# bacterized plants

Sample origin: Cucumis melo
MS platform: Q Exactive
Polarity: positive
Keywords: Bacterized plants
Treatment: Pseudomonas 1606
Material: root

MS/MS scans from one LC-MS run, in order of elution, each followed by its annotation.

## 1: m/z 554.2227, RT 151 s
{"peakList": [[85.0286,68],[174.0676,85],[175.0757,44,"C11H11O2+"],[187.0754,94,"C12H11O2+"],[189.0913,212,"C12H13O2+"],[203.0704,45,"C12H11O3+"],[215.0700,95,"C13H11O3+"],[233.0811,999,"C13H13O4+"],[251.0912,113,"C13H15O5+"]]}
ID: Level 3: related to the [M+NH4]+ ion of Isolariciresinol 9'-O-glucoside, COc1cc(C2c3cc(O)c(OC)cc3CC(CO)C2COC2OC(CO)C(O)C(O)C2O)ccc1O, with +O -H2 (+13.9793 Da). That gives C26H32O12 ([M+NH4]+). The scaffold is a hypothesis.

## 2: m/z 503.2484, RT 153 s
{"peakList": [[107.0855,111,"C8H11+"],[109.1012,77,"C8H13+"],[121.1012,104,"C9H13+"],[131.0705,105,"C6H11O3+"],[133.1013,650,"C10H13+"],[135.0804,60,"C9H11O+"],[137.0962,324,"C9H13O+"],[147.1167,71,"C11H15+"],[149.1329,150,"C11H17+"],[151.1120,271,"C10H15O+"],[163.1483,98,"C12H19+"],[173.1322,133,"C13H17+"],[191.1432,999,"C13H19O+"],[209.1538,632,"C13H21O2+"]]}
ID: Ion formula C24H39O11+; adduct and structure open. Confidence 1.00.

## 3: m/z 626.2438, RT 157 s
{"peakList": [[85.0286,78,"C4H5O2+"],[97.0285,32],[127.0385,93,"C6H7O3+"],[189.0916,159,"C12H13O2+"],[201.0909,59,"C13H13O2+"],[203.1061,108,"C13H15O2+"],[219.1021,999,"C13H15O3+"]]}
ID: C29H40NO14+; most likely C29H36O14 as [M+NH4]+. No structure assigned. Likely class: Lignan glycosides. Confidence 0.98.

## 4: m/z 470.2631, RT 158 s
{"peakList": [[85.0285,71,"C4H5O2+"],[97.0287,54,"C5H5O2+"],[127.0392,37],[141.1275,999,"C9H17O+"],[145.0499,34],[159.1382,283,"C9H19O2+"],[187.0756,212,"C12H11O2+"]]}
ID: C20H40NO11+; most likely C20H36O11 as [M+NH4]+. No structure assigned. Confidence 0.99.

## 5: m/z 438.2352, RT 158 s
{"peakList": [[81.0701,61,"C6H9+"],[85.0286,459,"C4H5O2+"],[97.0285,395,"C5H5O2+"],[109.1013,999,"C8H13+"],[115.0392,191,"C5H7O3+"],[127.0387,198,"C6H7O3+"],[127.1123,37],[133.0496,216,"C5H9O4+"],[145.0494,257,"C6H9O4+"],[163.0614,44,"C6H11O5+"],[223.0606,40,"C11H11O5+"],[223.1341,31],[241.1439,39],[259.0819,43]]}
ID: C19H36NO10+; most likely C19H32O10 as [M+NH4]+. No structure assigned. Confidence 0.98.

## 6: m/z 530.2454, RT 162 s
{"peakList": [[81.0336,121,"C5H5O+"],[85.0286,673,"C4H5O2+"],[87.0078,333,"C3H3O3+"],[97.0285,319,"C5H5O2+"],[99.0443,99,"C5H7O2+"],[105.0183,840,"C3H5O4+"],[109.0285,336,"C6H5O2+"],[127.0390,999,"C6H7O3+"],[145.0495,300,"C6H9O4+"],[159.0290,73,"C6H7O5+"],[213.0395,49,"C9H9O6+"],[231.0503,313,"C9H11O7+"],[247.1349,43,"C15H19O3+"]]}
ID: C21H40NO14+; most likely C21H36O14 as [M+NH4]+. No structure assigned. Confidence 0.96.

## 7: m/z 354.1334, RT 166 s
{"peakList": [[75.0384,15],[104.0786,14],[149.0603,108,"C9H9O2+"],[165.0553,16,"C9H9O3+ loss of C11H11NO2"],[188.0706,170,"C11H10NO2+ loss of C9H10O3"],[189.0787,152,"C11H11NO2+•"],[206.0808,27,"C11H12NO3+ loss of C9H8O2"],[275.0696,21,"C18H11O3+ loss of C2H9NO2"],[301.1451,20],[317.3769,14],[319.1527,21],[336.1208,29,"C20H18NO4+ loss of H2O"],[337.1670,16],[354.1337,999,"C20H20NO5+ precursor"]]}
ID: Ion formula C20H20NO5+; adduct and structure open. Likely class: Amaryllidaceae alkaloids. Confidence 1.00.

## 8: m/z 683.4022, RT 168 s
{"peakList": [[95.0857,188,"C7H11+"],[97.1009,46,"C7H13+"],[113.0961,999,"C7H13O+"],[167.1066,179,"C10H15O2+"],[171.1172,46,"C13H15+"],[223.7400,51],[278.0973,55],[467.3170,110],[485.3305,309,"C23H49O10+ loss of C13H10O2"],[503.3351,202,"C30H47O6+ loss of C6H12O6"],[560.5117,52],[566.5396,51],[592.4382,47],[607.0986,49]]}
ID: C36H59O12+; most likely C36H58O12 as [M+H]+. No structure assigned. Confidence 0.93.
Ranked candidates for C36H58O12 [M+H]+: CC(C)(O)CCC(=O)C(C)(O)C1C(O)CC2(C)C3CC=C4C(CC(O)C(OC5OC(CO)C(O)C(O)C5O)C4(C)C)C3(C)C(=O)CC12C, p=30%; CC(C)(O)CCC(=O)C(C)(O)C1C(O)CC2(C)C3CC=C4C(CC(OC5OC(CO)C(O)C(O)C5O)C(O)C4(C)C)C3(C)C(=O)CC12C, p=3%; not listed, p=67%

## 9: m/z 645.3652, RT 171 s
{"peakList": [[95.0857,382,"C7H11+"],[97.0647,138,"C6H9O+"],[113.0962,999,"C7H13O+"],[123.0806,146,"C8H11O+"],[135.0806,152,"C9H11O+"],[141.0911,125,"C8H13O2+"],[149.0963,203,"C10H13O+"],[159.1172,75,"C12H15+"],[163.1119,110,"C11H15O+"],[167.1070,187,"C10H15O2+"],[187.1124,121,"C13H15O+"],[447.2877,159,"C30H39O3+ loss of C6H14O7"],[465.3007,148,"C30H41O4+ loss of C6H12O6"],[627.3540,191,"C36H51O9+ loss of H2O"]]}
ID: Ion formula C36H53O10+; adduct and structure open. Likely class: Steroids and steroid derivatives. Confidence 0.96.

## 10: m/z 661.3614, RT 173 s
{"peakList": [[95.0492,440,"C6H7O+"],[97.0647,304,"C6H9O+"],[107.0856,311,"C8H11+"],[111.0805,999,"C7H11O+"],[123.0805,530,"C8H11O+"],[135.0805,853,"C9H11O+"],[139.0751,319,"C8H11O2+"],[149.0964,398,"C10H13O+"],[161.0967,364,"C11H13O+"],[165.0909,329,"C10H13O2+"],[175.1121,385,"C12H15O+"],[189.1271,325,"C13H17O+"],[463.2862,419,"C30H39O4+ loss of C6H14O7"],[481.2953,304,"C30H41O5+ loss of C6H12O6"]]}
ID: Ion formula C36H53O11+; adduct and structure open. Confidence 0.99.

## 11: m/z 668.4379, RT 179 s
{"peakList": [[83.0494,169,"C5H7O+"],[83.0859,194,"C6H11+"],[99.0805,130,"C6H11O+"],[109.1014,177,"C8H13+"],[151.1118,130,"C10H15O+"],[173.1329,208,"C13H17+"],[179.1431,181,"C12H19O+"],[219.1383,223,"C14H19O2+"],[237.1462,189],[325.2526,138,"C23H33O+"],[335.2375,236,"C24H31O+"],[353.2480,999,"C24H33O2+"],[371.2589,595,"C24H35O3+"],[389.2694,747,"C24H37O4+"]]}
ID: C36H62NO10+; most likely C36H58O10 as [M+NH4]+. No structure assigned. Likely class: Steroids and steroid derivatives. Confidence 0.90.

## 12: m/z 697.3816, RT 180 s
{"peakList": [[111.0805,297,"C7H11O+"],[123.0810,72,"C8H11O+"],[139.0756,124,"C8H11O2+"],[165.0915,83,"C10H13O2+"],[177.0541,142,"C10H9O3+"],[183.1172,57,"C14H15+"],[187.1122,37],[189.1280,38],[283.1689,39],[341.2128,111,"C22H29O3+"],[369.2065,172,"C23H29O4+"],[387.2169,200,"C23H31O5+"],[481.2938,244],[499.3058,999,"C30H43O6+ loss of C6H14O7"]]}
ID: C36H57O13+; most likely C36H56O13 as [M+H]+. No structure assigned. Likely class: Steroids and steroid derivatives. Confidence 0.95.

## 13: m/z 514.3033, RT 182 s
{"peakList": [[85.0283,167,"C4H5O2+"],[127.0391,95],[145.0496,89],[159.1170,129,"C12H15+"],[183.1169,97,"C14H15+"],[185.1327,130,"C14H17+"],[213.1635,111],[231.1385,158],[253.1955,341,"C19H25+"],[255.2113,212,"C19H27+"],[271.2057,999,"C19H27O+"],[299.1997,397],[317.1756,67],[317.2109,939,"C20H29O3+ loss of C6H15NO6"]]}
ID: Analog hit: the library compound | CC1(CCOC2OC(CO)C(O)C(O)C2O)CCC23OC2(C1)C(O)CC1C(C)(C(=O)O)CCCC13C | [M+NH4]+ | delta -18.0106 | -H2O. That gives C26H44NO9+. Treat the relationship as a lead only.

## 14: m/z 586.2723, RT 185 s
{"peakList": [[81.0339,180,"C5H5O+"],[85.0287,814,"C4H5O2+"],[87.0078,258,"C3H3O3+"],[97.0285,407,"C5H5O2+"],[99.0442,101,"C5H7O2+"],[105.0183,963,"C3H5O4+"],[109.0285,408,"C6H5O2+"],[127.0391,999,"C6H7O3+"],[145.0498,399,"C6H9O4+"],[159.0291,172,"C6H7O5+"],[213.0396,50,"C9H9O6+"],[231.0502,332,"C9H11O7+"],[249.0600,89,"C9H13O8+"],[447.3458,78]]}
ID: C24H44NO15+; most likely C24H40O15 as [M+NH4]+. No structure assigned. Confidence 0.98.

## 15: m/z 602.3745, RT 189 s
{"peakList": [[95.0859,43,"C7H11+"],[107.0491,160,"C7H7O+"],[107.0853,34,"C8H11+"],[109.1011,36,"C8H13+"],[111.0803,121,"C7H11O+"],[137.0963,97,"C9H13O+"],[139.0758,50,"C8H11O2+"],[165.0916,29,"C10H13O2+"],[189.1274,37,"C13H17O+"],[387.2161,30,"C23H31O5+"],[481.2978,233],[499.3045,36,"C30H43O6+ loss of C4H9NO2"],[584.3575,228,"C34H50NO7+ loss of H2O"],[602.3696,999,"C34H52NO8+ precursor"]]}
ID: Ion formula C34H52NO8+; adduct and structure open. Confidence 0.92.

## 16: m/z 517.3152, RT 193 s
{"peakList": [[95.0493,450,"C6H7O+"],[97.0649,394,"C6H9O+"],[111.0805,999,"C7H11O+"],[113.0597,870,"C6H9O2+"],[123.0805,837,"C8H11O+"],[135.0808,370,"C9H11O+"],[137.0962,383,"C9H13O+"],[139.0754,572,"C8H11O2+"],[145.1016,414,"C11H13+"],[159.1168,375,"C12H15+"],[165.0909,460,"C10H13O2+"],[179.1065,469,"C11H15O2+"],[189.1274,481,"C13H17O+"],[481.2955,745,"C30H41O5+ loss of 2 H2O"]]}
ID: C30H45O7+; most likely C30H44O7 as [M+H]+. No structure assigned. Confidence 0.76.
Ranked candidates for C30H44O7 [M+H]+: Cucurbitacin D, CC(C)(O)C=CC(=O)C(C)(O)C1C(O)CC2(C)C3CC=C4C(CC(O)C(=O)C4(C)C)C3(C)C(=O)CC12C, p=25%; not listed, p=75%

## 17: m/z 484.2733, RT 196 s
{"peakList": [[85.0285,999,"C4H5O2+"],[85.1013,323],[97.0285,842,"C5H5O2+"],[115.0391,639,"C5H7O3+"],[127.0391,437,"C6H7O3+"],[127.1486,118],[133.0495,539,"C5H9O4+"],[145.0496,515,"C6H9O4+"],[173.1537,331],[223.0608,79],[241.0698,147,"C11H13O6+"],[259.0817,86,"C11H15O7+"],[287.1862,253,"C15H27O5+ loss of C6H15NO6"],[317.1960,81,"C16H29O6+ loss of C5H13NO5"]]}
ID: Level 3: related to the [M+NH4]+ ion of a known compound, CC1(C)C2CCC(COC3OC(COC4OCC(O)(CO)C4O)C(O)C(O)C3O)C1C2, with +H2O (+18.0106 Da). That gives C21H42NO11+. The formula is firmer than the structure.

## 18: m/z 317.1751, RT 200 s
{"peakList": [[95.0856,44,"C7H11+"],[109.1013,70,"C8H13+"],[121.0652,56,"C8H9O+ loss of C11H16O3"],[121.1009,50,"C9H13+ loss of C10H12O4"],[123.1172,55,"C9H15+ loss of C10H10O4"],[149.0599,625,"C9H9O2+ loss of C10H16O2"],[177.0548,999,"C10H9O3+ loss of C9H16O"],[189.0915,48,"C12H13O2+ loss of C7H12O2"],[195.0653,425,"C10H11O4+ loss of C9H14"],[215.1080,45,"C14H15O2+ loss of C5H10O2"],[235.0968,47,"C13H15O4+ loss of C6H10"],[271.1693,202,"C18H23O2+ loss of CH2O2"],[299.1646,122,"C19H23O3+ loss of H2O"],[317.1744,97,"C19H25O4+ precursor"]]}
ID: Ion formula C19H25O4+; adduct and structure open. Confidence 1.00.

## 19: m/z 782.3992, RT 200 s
{"peakList": [[85.0288,193,"C4H5O2+"],[95.0495,91,"C6H7O+"],[97.0286,81,"C5H5O2+"],[97.0647,61,"C6H9O+"],[107.0854,68,"C8H11+"],[111.0804,71,"C7H11O+"],[123.0804,55,"C8H11O+"],[127.0390,242,"C6H7O3+"],[145.0501,55,"C6H9O4+"],[159.0287,57,"C6H7O5+"],[165.0910,55,"C10H13O2+"],[463.2833,317,"C30H39O4+"],[481.2954,999,"C30H41O5+"],[499.3037,539,"C30H43O6+"]]}
ID: C39H60NO15+; most likely C39H56O15 as [M+NH4]+. No structure assigned. Likely class: Steroids and steroid derivatives. Confidence 0.96.
Ranked candidates for C39H56O15 [M+NH4]+: CC(C)(O)C=CC(=O)C(C)(O)C1C(O)CC2(C)C3CC=C4C(CC(OC5OC(COC(=O)CC(=O)O)C(O)C(O)C5O)C(=O)C4(C)C)C3(C)C(=O)CC12C (in silico), p=10%; not listed, p=90%

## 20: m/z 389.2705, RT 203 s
{"peakList": [[85.0649,610,"C5H9O+"],[95.0856,138,"C7H11+"],[133.1013,56,"C10H13+"],[137.0960,486,"C9H13O+"],[159.1171,110,"C12H15+"],[161.1327,156,"C12H17+"],[165.0911,162,"C10H13O2+"],[203.1425,208,"C14H19O+ loss of C10H18O3"],[221.1540,706,"C14H21O2+ loss of C10H16O2"],[247.1682,190,"C16H23O2+ loss of C8H14O2"],[341.2479,999,"C23H33O2+ loss of CH4O2"],[353.2483,476,"C24H33O2+ loss of 2 H2O"],[371.2603,132,"C24H35O3+ loss of H2O"],[389.2725,128,"C24H37O4+ precursor"]]}
ID: Ion formula C24H37O4+; adduct and structure open. Confidence 0.97.

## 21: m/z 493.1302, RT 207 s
{"peakList": [[171.0059,45],[245.0786,999,"C12H14NaO4+"],[271.0417,200,"C9H12NaO8+"],[331.1523,30],[493.1313,272,"C21H26NaO12+ precursor"]]}
ID: C21H26NaO12+; most likely C21H26O12 as [M+Na]+. No structure assigned. Confidence 0.99.
Ranked candidates for C21H26O12 [M+Na]+: CCCCOC(=O)c1ccccc1C(=O)OC1OC(COC(=O)CC(=O)O)C(O)C(O)C1O (in silico), p=14%; not listed, p=86%

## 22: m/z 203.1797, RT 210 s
{"peakList": [[81.0701,260,"C6H9+ loss of C9H14"],[93.0699,137,"C7H9+ loss of C8H14"],[95.0857,474,"C7H11+ loss of C8H12"],[105.0701,306,"C8H9+ loss of C7H14"],[107.0856,196,"C8H11+ loss of C7H12"],[109.1013,606,"C8H13+ loss of C7H10"],[119.0857,290,"C9H11+ loss of C6H12"],[121.1012,221,"C9H13+ loss of C6H10"],[123.1167,87,"C9H15+ loss of C6H8"],[133.1013,214,"C10H13+ loss of C5H10"],[147.1169,632,"C11H15+ loss of C4H8"],[161.1325,199,"C12H17+ loss of C3H6"],[175.1483,71,"C13H19+ loss of C2H4"],[203.1797,999,"C15H23+ precursor"]]}
ID: Ion formula C15H23+; adduct and structure open. Confidence 1.00.

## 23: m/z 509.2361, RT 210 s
{"peakList": [[245.0632,105,"C8H14NaO7+"],[287.0372,136,"C9H12NaO9+"],[289.0530,999,"C9H14NaO9+"],[465.2462,88,"C23H38NaO8+ loss of CO2"],[491.2279,50,"C24H36NaO9+ loss of H2O"],[509.2369,450,"C24H38NaO10+ precursor"]]}
ID: C24H38NaO10+; most likely C24H38O10 as [M+Na]+. No structure assigned. Confidence 0.99.

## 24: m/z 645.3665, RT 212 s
{"peakList": [[95.0856,368,"C7H11+"],[97.0285,128,"C5H5O2+"],[107.0856,113,"C8H11+"],[111.0444,129,"C6H7O2+"],[113.0962,999,"C7H13O+"],[123.0809,232,"C8H11O+"],[135.0809,194,"C9H11O+"],[149.0959,222,"C10H13O+"],[159.1171,158,"C12H15+"],[163.1122,125,"C11H15O+"],[167.1065,175,"C10H15O2+"],[175.1124,127,"C12H15O+"],[465.3016,113,"C30H41O4+ loss of C6H12O6"],[627.3492,116,"C36H51O9+ loss of H2O"]]}
ID: Ion formula C36H53O10+; adduct and structure open. Likely class: Steroids and steroid derivatives. Confidence 0.96.

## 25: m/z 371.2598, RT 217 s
{"peakList": [[85.0652,231,"C5H9O+"],[95.0857,365,"C7H11+"],[121.1014,202,"C9H13+"],[123.0804,158,"C8H11O+"],[137.0963,999,"C9H13O+"],[159.1171,363,"C12H15+"],[163.1120,174,"C11H15O+"],[165.0912,386,"C10H13O2+"],[173.1324,171,"C13H17+ loss of C11H18O3"],[177.1275,351,"C12H17O+ loss of C12H18O2"],[205.1587,167,"C14H21O+ loss of C10H14O2"],[323.2372,326,"C23H31O+ loss of CH4O2"],[353.2478,292,"C24H33O2+ loss of H2O"],[371.2616,341,"C24H35O3+ precursor"]]}
ID: Ion formula C24H35O3+; adduct and structure open. Likely class: Steroids and steroid derivatives. Confidence 1.00.

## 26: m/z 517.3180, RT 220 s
{"peakList": [[95.0492,607,"C6H7O+"],[97.0650,584,"C6H9O+"],[109.1010,427,"C8H13+"],[111.0806,753,"C7H11O+"],[113.0597,999,"C6H9O2+"],[123.0806,823,"C8H11O+"],[135.0804,461,"C9H11O+"],[139.0755,638,"C8H11O2+"],[147.1170,400,"C11H15+"],[159.1174,553,"C12H15+"],[165.0914,403,"C10H13O2+"],[189.1284,458,"C13H17O+"],[269.1150,427],[481.2965,868,"C30H41O5+ loss of 2 H2O"]]}
ID: C30H45O7+; most likely C30H44O7 as [M+H]+. No structure assigned. Likely class: Steroids and steroid derivatives. Confidence 0.76.
Ranked candidates for C30H44O7 [M+H]+: Cucurbitacin D, CC(C)(O)C=CC(=O)C(C)(O)C1C(O)CC2(C)C3CC=C4C(CC(O)C(=O)C4(C)C)C3(C)C(=O)CC12C, p=14%; not listed, p=86%

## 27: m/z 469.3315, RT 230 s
{"peakList": [[107.0856,386,"C8H11+"],[109.1013,799,"C8H13+"],[121.1013,232,"C9H13+"],[135.1167,197,"C10H15+"],[159.1169,380,"C12H15+"],[173.1328,282,"C13H17+"],[177.1275,171,"C12H17O+"],[191.1437,253,"C13H19O+"],[327.2319,999,"C22H31O2+ loss of C8H14O2"],[339.2342,284,"C23H31O2+ loss of C7H14O2"],[369.2428,282,"C24H33O3+ loss of C6H12O"],[439.3188,231,"C29H43O3+ loss of CH2O"],[451.3212,176,"C30H43O3+ loss of H2O"],[469.3321,720,"C30H45O4+ precursor"]]}
ID: Ion formula C30H45O4+; adduct and structure open. Confidence 1.00.

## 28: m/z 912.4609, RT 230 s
{"peakList": [[85.0286,544,"C4H5O2+"],[87.0077,222,"C3H3O3+"],[97.0285,255,"C5H5O2+"],[105.0182,531,"C3H5O4+"],[109.0286,287,"C6H5O2+"],[109.1012,302,"C8H13+"],[127.0391,689,"C6H7O3+"],[145.0498,242,"C6H9O4+"],[189.1273,332,"C13H17O+"],[231.0497,283,"C9H11O7+"],[325.2164,464,"C22H29O2+"],[385.2390,500,"C24H33O4+"],[449.3050,220,"C30H41O3+"],[467.3158,999,"C30H43O4+"]]}
ID: C45H70NO18+; most likely C45H66O18 as [M+NH4]+. No structure assigned. Likely class: Steroids and steroid derivatives. Confidence 0.99.

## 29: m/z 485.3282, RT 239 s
{"peakList": [[81.0701,246,"C6H9+"],[95.0856,275,"C7H11+"],[107.0857,493,"C8H11+"],[109.0648,427,"C7H9O+"],[109.1013,574,"C8H13+"],[113.0961,357,"C7H13O+"],[121.1012,201,"C9H13+"],[123.1168,281,"C9H15+"],[125.0963,427,"C8H13O+"],[151.1120,999,"C10H15O+"],[169.1225,721,"C10H17O2+"],[449.3054,220,"C30H41O3+ loss of 2 H2O"],[467.3165,717,"C30H43O4+ loss of H2O"],[485.3270,222,"C30H45O5+ precursor"]]}
ID: Ion formula C30H45O5+; adduct and structure open. Likely class: Steroids and steroid derivatives. Confidence 1.00.

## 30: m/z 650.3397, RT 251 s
{"peakList": [[81.0701,523,"C6H9+"],[85.0285,541,"C4H5O2+"],[87.0079,274,"C3H3O3+"],[95.0856,310,"C7H11+"],[97.0283,308,"C5H5O2+"],[105.0182,827,"C3H5O4+"],[109.0285,245,"C6H5O2+"],[109.1010,271,"C8H13+"],[121.1012,999,"C9H13+"],[127.0390,710,"C6H7O3+"],[145.0493,292,"C6H9O4+"],[149.1326,449,"C11H17+"],[205.1952,327,"C15H25+"],[231.0499,252,"C9H11O7+"]]}
ID: C30H52NO14+; most likely C30H48O14 as [M+NH4]+. No structure assigned. Confidence 0.93.

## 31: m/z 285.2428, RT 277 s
{"peakList": [[81.0701,896,"C6H9+"],[83.0857,666,"C6H11+"],[93.0701,358,"C7H9+ loss of C10H24O3"],[95.0857,999,"C7H11+ loss of C10H22O3"],[97.1013,728,"C7H13+ loss of C10H20O3"],[107.0856,336,"C8H11+ loss of C9H22O3"],[109.1013,459,"C8H13+ loss of C9H20O3"],[121.1014,606,"C9H13+ loss of C8H20O3"],[133.1013,418,"C10H13+ loss of C7H20O3"],[135.1170,648,"C10H15+ loss of C7H18O3"],[147.1170,314,"C11H15+ loss of C6H18O3"],[161.1327,412],[217.1955,781,"C16H25+ loss of CH8O3"],[235.2061,567,"C16H27O+ loss of CH6O2"]]}
ID: Ion formula C17H33O3+; adduct and structure open. Confidence 1.00.

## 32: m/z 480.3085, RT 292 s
{"peakList": [[86.0966,186,"C5H12N+"],[104.1071,850,"C5H14NO+"],[125.0001,75,"C2H6O4P+"],[184.0735,999,"C5H15NO4P+"],[462.2999,102,"C23H45NO6P+ loss of H2O"],[480.3045,190,"C23H47NO7P+ precursor"]]}
ID: Level 3: LPC 15:1 | C23H46NO7P | [M+H]+.

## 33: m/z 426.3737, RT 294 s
{"peakList": [[95.0856,309,"C7H11+"],[107.0856,181,"C8H11+"],[109.1015,236,"C8H13+"],[121.1012,211,"C9H13+"],[123.1170,191,"C9H15+"],[149.1330,166,"C11H17+"],[161.1332,237,"C12H17+"],[175.1486,238,"C13H19+"],[177.1638,408,"C13H21+"],[219.1746,327,"C15H23O+"],[295.2428,168,"C22H31+ loss of C7H17NO"],[391.3347,213,"C29H43+ loss of H2O + NH3"],[409.3470,464,"C29H45O+ loss of NH3"],[426.3743,999,"C29H48NO+ precursor"]]}
ID: Tentative composition C29H48NO+. Confidence 0.82.
Ranked candidates for C29H47NO [M+H]+: C=C(C)C1CCC2(N)CCC3(C)C(CCC4C5(C)CCC(=O)C(C)(C)C5CCC43C)C12, p=7%; C=C(C)C1CCC2(C=O)CCC3(C)C(CCC4C5(C)CCNC(C)(C)C5CCC43C)C12, p=4%; not listed, p=89%

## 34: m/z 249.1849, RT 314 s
{"peakList": [[80.0396,32],[93.0700,32,"C7H9+ loss of C9H16O2"],[95.0858,38,"C7H11+ loss of C9H14O2"],[105.0888,32],[109.1017,38,"C8H13+ loss of C8H12O2"],[119.0859,40,"C9H11+ loss of C7H14O2"],[137.0600,67,"C8H9O2+ loss of C8H16"],[193.1227,748,"C12H17O2+ loss of C4H8"],[203.1437,34,"C14H19O+ loss of C2H6O"],[231.1772,40],[249.1853,999,"C16H25O2+ precursor"]]}
ID: Ion formula C16H25O2+; adduct and structure open. Confidence 1.00.
